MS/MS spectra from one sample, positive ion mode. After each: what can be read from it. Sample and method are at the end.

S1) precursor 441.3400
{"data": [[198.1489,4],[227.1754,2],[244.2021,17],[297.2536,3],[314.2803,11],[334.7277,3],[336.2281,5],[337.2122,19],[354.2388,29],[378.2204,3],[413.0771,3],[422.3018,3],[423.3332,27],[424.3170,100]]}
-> Ion C23H45N4O4+, likely [M+H]+ of C23H44N4O4; structure open. (p = 0.99). Retention 46.5 min.
Peaks: 198.1489 C11H20NO2+; 244.2021 C12H26N3O2+; 314.2803 C17H36N3O2+; 354.2388 C18H32N3O4+; 423.3332 C23H43N4O3+; 424.3170 C23H42N3O4+

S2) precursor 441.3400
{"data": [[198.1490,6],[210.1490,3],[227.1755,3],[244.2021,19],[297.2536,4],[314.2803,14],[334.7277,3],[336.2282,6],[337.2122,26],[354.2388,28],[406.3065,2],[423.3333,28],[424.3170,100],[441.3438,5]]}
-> Ion C23H45N4O4+, likely [M+H]+ of C23H44N4O4; structure open. (p = 0.99). Retention 47.0 min.
Peaks: 198.1490 C11H20NO2+; 244.2021 C12H26N3O2+; 297.2536 C17H33N2O2+; 314.2803 C17H36N3O2+; 354.2388 C18H32N3O4+; 423.3333 C23H43N4O3+; 424.3170 C23H42N3O4+; 441.3438 C23H45N4O4+ precursor

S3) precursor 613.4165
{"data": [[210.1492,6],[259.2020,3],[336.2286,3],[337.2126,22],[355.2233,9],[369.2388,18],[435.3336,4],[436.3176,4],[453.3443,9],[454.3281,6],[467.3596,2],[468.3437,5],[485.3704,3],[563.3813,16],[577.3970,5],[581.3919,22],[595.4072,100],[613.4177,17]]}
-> Ion C31H57N4O8+, likely [M+H]+ of C31H56N4O8; structure open. Likely class: Fatty Acyls. (p = 0.96). Retention 48.3 min.
Possible structures for C31H56N4O8 [M+H]+ (probability): COC(=O)CCCCC(=O)NCCCCCCNC(=O)CCCCC(=O)NCCCCCCNC(=O)CCCCC(=O)O (in silico) (16%); not listed (84%)
Peaks: 210.1492 C12H20NO2+; 337.2126 C18H29N2O4+; 355.2233 C18H31N2O5+; 369.2388 C19H33N2O5+; 436.3176 C24H42N3O4+; 454.3281 C24H44N3O5+; 468.3437 C25H46N3O5+; 563.3813 C30H51N4O6+; 577.3970 C31H53N4O6+; 581.3919 C30H53N4O7+; 595.4072 C31H55N4O7+; 613.4177 C31H57N4O8+ precursor

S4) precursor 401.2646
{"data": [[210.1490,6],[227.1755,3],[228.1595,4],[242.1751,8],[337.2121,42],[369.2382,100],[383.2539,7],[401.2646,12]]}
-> Ion C20H37N2O6+, likely [M+H]+ of C20H36N2O6; structure open. Likely class: Fatty Acyls. (p = 0.99). Retention 48.5 min.
Possible structures for C20H36N2O6 [M+H]+ (probability): COC(=O)CCCCC(=O)NCCCCCCNC(=O)CCCCC(=O)OC (44%); not listed (56%)
Peaks: 210.1490 C12H20NO2+; 228.1595 C12H22NO3+; 242.1751 C13H24NO3+; 337.2121 C18H29N2O4+; 369.2382 C19H33N2O5+; 383.2539 C20H35N2O5+; 401.2646 C20H37N2O6+ precursor

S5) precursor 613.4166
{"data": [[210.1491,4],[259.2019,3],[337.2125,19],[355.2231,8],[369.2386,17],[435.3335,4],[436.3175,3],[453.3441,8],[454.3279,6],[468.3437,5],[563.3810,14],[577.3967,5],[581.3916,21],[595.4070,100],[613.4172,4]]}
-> Ion C31H57N4O8+, likely [M+H]+ of C31H56N4O8; structure open. Likely class: Fatty Acyls. (p = 0.96). Retention 48.9 min.
Possible structures for C31H56N4O8 [M+H]+ (probability): COC(=O)CCCCC(=O)NCCCCCCNC(=O)CCCCC(=O)NCCCCCCNC(=O)CCCCC(=O)O (in silico) (16%); not listed (84%)
Peaks: 210.1491 C12H20NO2+; 337.2125 C18H29N2O4+; 355.2231 C18H31N2O5+; 369.2386 C19H33N2O5+; 454.3279 C24H44N3O5+; 468.3437 C25H46N3O5+; 563.3810 C30H51N4O6+; 577.3967 C31H53N4O6+; 581.3916 C30H53N4O7+; 595.4070 C31H55N4O7+; 613.4172 C31H57N4O8+ precursor

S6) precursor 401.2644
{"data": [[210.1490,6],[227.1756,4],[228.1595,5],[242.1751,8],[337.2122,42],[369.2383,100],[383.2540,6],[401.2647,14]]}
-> Ion C20H37N2O6+, likely [M+H]+ of C20H36N2O6; structure open. Likely class: Fatty Acyls. (p = 0.99). Retention 49.1 min.
Possible structures for C20H36N2O6 [M+H]+ (probability): COC(=O)CCCCC(=O)NCCCCCCNC(=O)CCCCC(=O)OC (44%); not listed (56%)
Peaks: 210.1490 C12H20NO2+; 228.1595 C12H22NO3+; 242.1751 C13H24NO3+; 337.2122 C18H29N2O4+; 369.2383 C19H33N2O5+; 383.2540 C20H35N2O5+; 401.2647 C20H37N2O6+ precursor

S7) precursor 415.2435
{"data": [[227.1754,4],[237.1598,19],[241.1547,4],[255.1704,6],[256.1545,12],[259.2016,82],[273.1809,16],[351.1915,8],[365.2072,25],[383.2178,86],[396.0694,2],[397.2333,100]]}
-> Ion C20H35N2O7+, likely [M+H]+ of C20H34N2O7; structure open. (p = 0.94). Retention 50.7 min.
Peaks: 237.1598 C13H21N2O2+; 255.1704 C13H23N2O3+; 256.1545 C13H22NO4+; 259.2016 C13H27N2O3+; 273.1809 C13H25N2O4+; 351.1915 C18H27N2O5+; 365.2072 C19H29N2O5+; 383.2178 C19H31N2O6+; 397.2333 C20H33N2O6+

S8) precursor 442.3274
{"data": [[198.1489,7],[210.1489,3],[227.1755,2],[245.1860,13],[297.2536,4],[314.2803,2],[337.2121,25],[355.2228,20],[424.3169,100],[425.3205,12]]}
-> Ion C23H44N3O5+, likely [M+H]+ of C23H43N3O5; structure open. Likely class: Fatty Acyls. (p = 0.95). Retention 51.3 min.
Peaks: 198.1489 C11H20NO2+; 245.1860 C12H25N2O3+; 355.2228 C18H31N2O5+; 424.3169 C23H42N3O4+

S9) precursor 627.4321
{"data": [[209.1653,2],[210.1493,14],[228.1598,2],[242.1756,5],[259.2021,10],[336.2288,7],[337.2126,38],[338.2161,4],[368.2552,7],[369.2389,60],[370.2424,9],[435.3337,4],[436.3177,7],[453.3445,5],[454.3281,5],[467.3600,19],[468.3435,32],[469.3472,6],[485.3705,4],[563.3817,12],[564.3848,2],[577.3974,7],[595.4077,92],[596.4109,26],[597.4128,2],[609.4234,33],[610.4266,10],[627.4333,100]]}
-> Ion C32H59N4O8+, likely [M+H]+ of C32H58N4O8; structure open. Likely class: Fatty Acyls. (p = 0.99). Retention 53.5 min.
Possible structures for C32H58N4O8 [M+H]+ (probability): COC(=O)CCCCC(=O)NCCCCCCNC(=O)CCCCC(=O)NCCCCCCNC(=O)CCCCC(=O)OC (in silico) (15%); not listed (85%)
Peaks: 210.1493 C12H20NO2+; 242.1756 C13H24NO3+; 259.2021 C13H27N2O3+; 336.2288 C18H30N3O3+; 337.2126 C18H29N2O4+; 368.2552 C19H34N3O4+; 369.2389 C19H33N2O5+; 436.3177 C24H42N3O4+; 454.3281 C24H44N3O5+; 468.3435 C25H46N3O5+; 485.3705 C25H49N4O5+; 563.3817 C30H51N4O6+; 577.3974 C31H53N4O6+; 595.4077 C31H55N4O7+; 609.4234 C32H57N4O7+; 627.4333 C32H59N4O8+ precursor

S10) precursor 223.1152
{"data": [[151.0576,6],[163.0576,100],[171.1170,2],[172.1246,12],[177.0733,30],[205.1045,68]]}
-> Ion C13H19OS+, likely [M+H]+ of C13H18OS; structure open. (p = 0.89). Retention 61.6 min.
Peaks: 151.0576 C9H11S+; 163.0576 C10H11S+; 172.1246 C13H16+•; 177.0733 C11H13S+; 205.1045 C13H17S+

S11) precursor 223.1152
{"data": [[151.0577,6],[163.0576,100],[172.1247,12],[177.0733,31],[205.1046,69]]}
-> Ion C13H19OS+, likely [M+H]+ of C13H18OS; structure open. (p = 0.89). Retention 62.1 min.
Peaks: 151.0577 C9H11S+; 163.0576 C10H11S+; 172.1247 C13H16+•; 177.0733 C11H13S+; 205.1046 C13H17S+

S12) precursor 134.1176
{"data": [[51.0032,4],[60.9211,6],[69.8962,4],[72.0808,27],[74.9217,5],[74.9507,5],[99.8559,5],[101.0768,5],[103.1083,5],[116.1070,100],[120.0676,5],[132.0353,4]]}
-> Ion C6H16NO2+, likely [M+H]+ of C6H15NO2; structure open. (p = 0.97). Retention 63.9 min.
Possible structures for C6H15NO2 [M+H]+ (probability): Ethyl diethanolamine, CCN(CCO)CCO (26%); 1-(3-hydroxypropylamino)propan-2-ol, CC(O)CNCCCO (in silico) (8%); Diisopropanolamine, CC(O)CNCC(C)O (6%); not listed (60%)
Peaks: 72.0808 C4H10N+; 116.1070 C6H14NO+

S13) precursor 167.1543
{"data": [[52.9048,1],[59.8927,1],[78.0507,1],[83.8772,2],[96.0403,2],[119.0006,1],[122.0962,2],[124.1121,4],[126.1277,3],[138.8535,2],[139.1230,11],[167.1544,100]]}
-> Ion formula C10H19N2+; adduct and structure open. (p = 0.97). Retention 73.9 min.
Peaks: 122.0962 C8H12N+; 124.1121 C8H14N+; 126.1277 C8H16N+; 139.1230 C8H15N2+; 167.1544 C10H19N2+ precursor

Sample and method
Source given for the study: environmental samples
MS platform: LTQ Orbitrap Velos Pro
Study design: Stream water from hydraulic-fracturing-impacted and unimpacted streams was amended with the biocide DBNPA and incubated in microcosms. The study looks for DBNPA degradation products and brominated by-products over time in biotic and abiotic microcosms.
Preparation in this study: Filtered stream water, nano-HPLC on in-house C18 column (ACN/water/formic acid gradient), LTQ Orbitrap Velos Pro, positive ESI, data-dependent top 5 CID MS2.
Microcosm type: abiotic
Time: day 7
Setting: Alex Branch stream
Material: stream water
Treatment: DBNPA biocide
Health: hydraulic fracturing impacted
Study: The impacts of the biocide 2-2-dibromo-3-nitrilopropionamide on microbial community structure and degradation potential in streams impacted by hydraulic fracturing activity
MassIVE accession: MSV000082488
